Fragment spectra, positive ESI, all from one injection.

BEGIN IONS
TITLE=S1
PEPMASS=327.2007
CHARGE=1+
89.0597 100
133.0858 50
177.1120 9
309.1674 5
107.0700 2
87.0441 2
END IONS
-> Best structure, with high confidence: heptaethylene glycol, OCCOCCOCCOCCOCCOCCOCCO (C14H30O8, [M+H]+). Likely class: Organooxygen compounds. (p = 0.97). tR 2.3 min.
Chance of each structure for C14H30O8 [M+H]+: 97% heptaethylene glycol, OCCOCCOCCOCCOCCOCCOCCO; 3% other
Annotated peaks: 89.0597 = C4H9O2+; 133.0858 = C6H13O3+; 177.1120 = C8H17O4+

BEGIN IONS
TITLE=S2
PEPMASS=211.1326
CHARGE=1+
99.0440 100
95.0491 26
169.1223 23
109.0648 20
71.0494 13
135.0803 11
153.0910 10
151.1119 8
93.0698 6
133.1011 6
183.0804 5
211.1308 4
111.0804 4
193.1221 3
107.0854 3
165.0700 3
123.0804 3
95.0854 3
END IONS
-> The ion is C12H19O3+. (p = 1.00). tR 2.3 min.
Annotated peaks: 71.0494 = C4H7O+; 93.0698 = C7H9+; 95.0491 = C6H7O+; 99.0440 = C5H7O2+; 109.0648 = C7H9O+; 133.1011 = C10H13+ (loss of C2H6O3); 135.0803 = C9H11O+ (loss of C3H8O2); 151.1119 = C10H15O+ (loss of C2H4O2); 153.0910 = C9H13O2+ (loss of C3H6O); 169.1223 = C10H17O2+ (loss of C2H2O); 211.1308 = precursor

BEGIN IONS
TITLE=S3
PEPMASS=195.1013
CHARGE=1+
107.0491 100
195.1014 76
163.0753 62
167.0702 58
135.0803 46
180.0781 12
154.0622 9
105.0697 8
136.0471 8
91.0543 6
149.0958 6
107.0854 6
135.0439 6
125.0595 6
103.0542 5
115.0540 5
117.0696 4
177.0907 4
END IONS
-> The ion is C11H15O3+. (p = 1.00). tR 2.3 min.
Chance of each structure for C11H14O3 [M+H]+: 16% 2,6-Dimethoxy-4-(1-propenyl)phenol, CC=Cc1cc(OC)c(O)c(OC)c1; 84% other
Annotated peaks: 91.0543 = C7H7+; 103.0542 = C8H7+ (loss of C3H8O3); 105.0697 = C8H9+ (loss of C3H6O3); 107.0491 = C7H7O+ (loss of C4H8O2); 107.0854 = C8H11+ (loss of C3H4O3); 115.0540 = C9H7+ (loss of C2H8O3); 117.0696 = C9H9+ (loss of C2H6O3); 125.0595 = C7H9O2+ (loss of C4H6O); 135.0439 = C8H7O2+ (loss of C3H8O); 135.0803 = C9H11O+ (loss of C2H4O2); 149.0958 = C10H13O+ (loss of CH2O2); 163.0753 = C10H11O2+ (loss of CH4O); 167.0702 = C9H11O3+ (loss of C2H4); 177.0907 = C11H13O2+ (loss of H2O); 180.0781 = C10H12O3+•; 195.1014 = precursor

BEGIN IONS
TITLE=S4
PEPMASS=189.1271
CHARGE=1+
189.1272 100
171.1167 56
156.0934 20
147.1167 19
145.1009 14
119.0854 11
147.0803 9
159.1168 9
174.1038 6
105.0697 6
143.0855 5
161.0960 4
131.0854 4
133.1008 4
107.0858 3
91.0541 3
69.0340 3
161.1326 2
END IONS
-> The ion is C13H17O+. (p = 1.00). tR 2.3 min.
Annotated peaks: 69.0340 = C4H5O+; 91.0541 = C7H7+ (loss of C6H10O); 105.0697 = C8H9+ (loss of C5H8O); 107.0858 = C8H11+ (loss of C5H6O); 119.0854 = C9H11+ (loss of C4H6O); 131.0854 = C10H11+ (loss of C3H6O); 133.1008 = C10H13+ (loss of C3H4O); 143.0855 = C11H11+ (loss of C2H6O); 145.1009 = C11H13+ (loss of C2H4O); 147.0803 = C10H11O+ (loss of C3H6); 147.1167 = C11H15+ (loss of C2H2O); 156.0934 = C12H12+•; 159.1168 = C12H15+ (loss of CH2O); 161.0960 = C11H13O+ (loss of C2H4); 161.1326 = C12H17+ (loss of CO); 171.1167 = C13H15+ (loss of H2O); 174.1038 = C12H14O+•; 189.1272 = precursor

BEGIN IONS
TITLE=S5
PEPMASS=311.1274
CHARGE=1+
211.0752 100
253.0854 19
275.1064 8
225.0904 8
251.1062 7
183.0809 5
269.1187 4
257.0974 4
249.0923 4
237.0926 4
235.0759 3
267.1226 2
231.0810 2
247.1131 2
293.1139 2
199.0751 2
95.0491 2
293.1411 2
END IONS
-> The ion is C19H19O4+. (p = 1.00). tR 2.3 min.
Annotated peaks: 183.0809 = C13H11O+; 211.0752 = C14H11O2+; 225.0904 = C15H13O2+ (loss of C4H6O2); 251.1062 = C17H15O2+ (loss of C2H4O2); 253.0854 = C16H13O3+ (loss of C3H6O); 275.1064 = C19H15O2+ (loss of 2 H2O)

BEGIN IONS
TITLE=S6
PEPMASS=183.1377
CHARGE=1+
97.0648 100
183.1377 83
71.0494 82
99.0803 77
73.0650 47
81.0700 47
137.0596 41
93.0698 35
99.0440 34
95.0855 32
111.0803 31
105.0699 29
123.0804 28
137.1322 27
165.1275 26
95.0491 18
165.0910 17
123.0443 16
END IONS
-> The ion is C11H19O2+. (p = 1.00). tR 2.3 min.
Annotated peaks: 71.0494 = C4H7O+; 73.0650 = C4H9O+; 81.0700 = C6H9+; 93.0698 = C7H9+ (loss of C4H10O2); 95.0491 = C6H7O+ (loss of C5H12O); 95.0855 = C7H11+ (loss of C4H8O2); 97.0648 = C6H9O+ (loss of C5H10O); 99.0440 = C5H7O2+ (loss of C6H12); 99.0803 = C6H11O+ (loss of C5H8O); 105.0699 = C8H9+ (loss of C3H10O2); 111.0803 = C7H11O+ (loss of C4H8O); 123.0804 = C8H11O+ (loss of C3H8O); 137.1322 = C10H17+ (loss of CH2O2); 165.1275 = C11H17O+ (loss of H2O); 183.1377 = precursor

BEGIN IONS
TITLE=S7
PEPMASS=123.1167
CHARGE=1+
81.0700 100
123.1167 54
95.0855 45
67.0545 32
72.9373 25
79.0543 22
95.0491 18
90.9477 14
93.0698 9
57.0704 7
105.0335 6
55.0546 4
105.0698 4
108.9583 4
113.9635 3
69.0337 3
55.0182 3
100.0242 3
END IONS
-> The ion is C9H15+. (p = 1.00). tR 2.3 min.
Annotated peaks: 55.0546 = C4H7+ (loss of C5H8); 57.0704 = C4H9+ (loss of C5H6); 67.0545 = C5H7+ (loss of C4H8); 79.0543 = C6H7+ (loss of C3H8); 81.0700 = C6H9+ (loss of C3H6); 93.0698 = C7H9+ (loss of C2H6); 95.0855 = C7H11+ (loss of C2H4); 123.1167 = precursor

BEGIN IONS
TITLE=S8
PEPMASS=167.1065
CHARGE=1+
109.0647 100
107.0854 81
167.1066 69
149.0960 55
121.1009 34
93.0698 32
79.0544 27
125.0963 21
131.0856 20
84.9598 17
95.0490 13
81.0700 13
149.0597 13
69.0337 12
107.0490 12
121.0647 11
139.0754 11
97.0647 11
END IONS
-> The ion is C10H15O2+. (p = 1.00). tR 2.4 min.
Annotated peaks: 69.0337 = C4H5O+ (loss of C6H10O); 79.0544 = C6H7+ (loss of C4H8O2); 81.0700 = C6H9+ (loss of C4H6O2); 93.0698 = C7H9+ (loss of C3H6O2); 95.0490 = C6H7O+ (loss of C4H8O); 97.0647 = C6H9O+ (loss of C4H6O); 107.0490 = C7H7O+ (loss of C3H8O); 107.0854 = C8H11+ (loss of C2H4O2); 109.0647 = C7H9O+ (loss of C3H6O); 121.0647 = C8H9O+ (loss of C2H6O); 125.0963 = C8H13O+ (loss of C2H2O); 131.0856 = C10H11+ (loss of 2 H2O); 139.0754 = C8H11O2+ (loss of C2H4); 149.0960 = C10H13O+ (loss of H2O); 167.1066 = precursor

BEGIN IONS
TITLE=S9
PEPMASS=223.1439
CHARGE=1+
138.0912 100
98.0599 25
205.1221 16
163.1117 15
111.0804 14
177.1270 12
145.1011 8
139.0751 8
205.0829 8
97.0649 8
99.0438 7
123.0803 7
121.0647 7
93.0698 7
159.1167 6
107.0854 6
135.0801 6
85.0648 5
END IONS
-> The ion is C12H19N2O2+. (p = 0.93). tR 2.4 min.
Annotated peaks: 85.0648 = C5H9O+; 93.0698 = C7H9+; 97.0649 = C6H9O+; 98.0599 = C5H8NO+; 99.0438 = C5H7O2+; 107.0854 = C8H11+; 111.0804 = C7H11O+; 121.0647 = C8H9O+; 123.0803 = C8H11O+; 135.0801 = C9H11O+ (loss of C3H8N2O); 138.0912 = C8H12NO+ (loss of C4H7NO); 139.0751 = C8H11O2+ (loss of C4H8N2); 145.1011 = C11H13+ (loss of CH6N2O2); 163.1117 = C11H15O+ (loss of CH4N2O)

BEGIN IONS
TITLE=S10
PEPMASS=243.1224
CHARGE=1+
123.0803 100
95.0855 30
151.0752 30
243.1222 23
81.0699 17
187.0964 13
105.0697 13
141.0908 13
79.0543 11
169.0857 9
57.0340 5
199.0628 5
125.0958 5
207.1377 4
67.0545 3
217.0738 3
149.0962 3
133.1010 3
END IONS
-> The ion is C12H19O5+. (p = 0.99). tR 2.4 min.
Annotated peaks: 57.0340 = C3H5O+; 79.0543 = C6H7+; 81.0699 = C6H9+; 95.0855 = C7H11+; 105.0697 = C8H9+; 123.0803 = C8H11O+; 125.0958 = C8H13O+; 141.0908 = C8H13O2+; 151.0752 = C9H11O2+ (loss of C3H8O3); 169.0857 = C9H13O3+ (loss of C3H6O2); 187.0964 = C9H15O4+ (loss of C3H4O); 243.1222 = precursor

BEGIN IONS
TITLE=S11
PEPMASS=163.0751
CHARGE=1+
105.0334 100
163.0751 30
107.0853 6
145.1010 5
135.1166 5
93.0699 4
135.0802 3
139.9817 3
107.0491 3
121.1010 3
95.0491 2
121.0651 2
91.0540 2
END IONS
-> The ion is C10H11O2+. (p = 1.00). tR 2.4 min.
Chance of each structure for C10H10O2 [M+H]+: 38% Allyl benzoate, C=CCOC(=O)c1ccccc1; 10% Benzoylacetone, CC(=O)CC(=O)c1ccccc1; 6% cyclopropyl benzoate, O=C(OC1CC1)c1ccccc1; 46% other
Annotated peaks: 105.0334 = C7H5O+ (loss of C3H6O); 107.0853 = C8H11+ (loss of C2O2); 163.0751 = precursor

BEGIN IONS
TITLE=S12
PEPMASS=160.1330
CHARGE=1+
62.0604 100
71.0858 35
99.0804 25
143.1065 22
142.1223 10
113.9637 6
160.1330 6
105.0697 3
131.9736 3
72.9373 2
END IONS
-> The ion is C8H18NO2+. Likely class: Organonitrogen compounds. (p = 1.00). tR 2.5 min.
Annotated peaks: 62.0604 = C2H8NO+ (loss of C6H10O); 71.0858 = C5H11+ (loss of C3H7NO2); 99.0804 = C6H11O+ (loss of C2H7NO); 142.1223 = C8H16NO+ (loss of H2O); 143.1065 = C8H15O2+ (loss of NH3); 160.1330 = precursor

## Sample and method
Source given for the study: environmental samples
Instrument: Q Exactive
Study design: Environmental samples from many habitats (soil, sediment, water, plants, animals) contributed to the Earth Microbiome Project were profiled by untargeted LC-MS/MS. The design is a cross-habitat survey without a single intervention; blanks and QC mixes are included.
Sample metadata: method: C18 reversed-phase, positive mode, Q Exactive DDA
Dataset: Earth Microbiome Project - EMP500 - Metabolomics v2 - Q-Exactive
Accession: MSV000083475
